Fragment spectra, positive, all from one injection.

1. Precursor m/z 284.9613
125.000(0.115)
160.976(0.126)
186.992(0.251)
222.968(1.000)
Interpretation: Level 2: Tris(2-chloroethyl) phosphate | C6H12Cl3O4P | [M+H]+ | C(Cl)COP(=O)(OCCCl)OCCCl. RT 0.0 min.

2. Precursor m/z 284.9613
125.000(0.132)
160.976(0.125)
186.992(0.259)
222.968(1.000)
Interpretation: [M+H]+, C6H12Cl3O4P, O=P(OCCCl)(OCCCl)OCCCl, Tris(2-chloroethyl) phosphate [level 2] Regioisomers cannot be ruled out by MS2. RT 0.4 min.

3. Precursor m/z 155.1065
50.999(0.034)
53.020(0.030)
67.054(0.114) [C5H7+]
72.994(0.041)
87.045(0.050) [C4H7O2+]
93.070(0.053) [C7H9+]
95.086(0.112) [C7H11+]
100.000(0.039)
102.035(0.042)
109.019(0.049)
109.101(1.000) [C8H13+]
111.080(0.098) [C7H11O+]
119.085(0.371) [C9H11+]
125.096(0.047) [C8H13O+]
132.997(0.038)
137.096(0.881) [C9H13O+]
Interpretation: The ion is C9H15O2+. RT 0.6 min.

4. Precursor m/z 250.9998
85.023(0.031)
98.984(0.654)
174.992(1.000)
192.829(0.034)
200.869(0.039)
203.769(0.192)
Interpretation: The ion is C6H14Cl2O4P+. Possibly formed in the source. RT 1.0 min.

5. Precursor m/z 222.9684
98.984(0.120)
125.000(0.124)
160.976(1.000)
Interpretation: The ion is C4H10Cl2O4P+. Possibly formed in the source. RT 4.2 min.

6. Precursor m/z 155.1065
67.054(0.117) [C5H7+]
69.879(0.042)
77.899(0.041)
86.980(0.043)
95.086(0.112) [C7H11+]
109.101(1.000) [C8H13+]
111.080(0.065) [C7H11O+]
119.079(0.039)
119.086(0.271) [C9H11+]
125.096(0.057) [C8H13O+]
137.096(0.723) [C9H13O+]
Interpretation: The ion is C9H15O2+. RT 6.1 min.

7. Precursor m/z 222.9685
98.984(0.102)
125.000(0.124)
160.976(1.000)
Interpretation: The ion is C4H10Cl2O4P+. Possibly formed in the source. RT 7.5 min.

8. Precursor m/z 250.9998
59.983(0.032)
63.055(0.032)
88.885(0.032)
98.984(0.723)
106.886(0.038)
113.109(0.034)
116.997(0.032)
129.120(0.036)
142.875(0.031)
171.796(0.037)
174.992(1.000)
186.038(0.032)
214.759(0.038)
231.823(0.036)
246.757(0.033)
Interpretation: The ion is C6H14Cl2O4P+. Possibly formed in the source. RT 12.1 min.

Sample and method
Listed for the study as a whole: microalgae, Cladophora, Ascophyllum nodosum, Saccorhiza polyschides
Mass spectrometer: LTQ Orbitrap
Sample: strain: CCAP 927-19; extract: ethyl acetate; material: microalgal culture extract
Dataset: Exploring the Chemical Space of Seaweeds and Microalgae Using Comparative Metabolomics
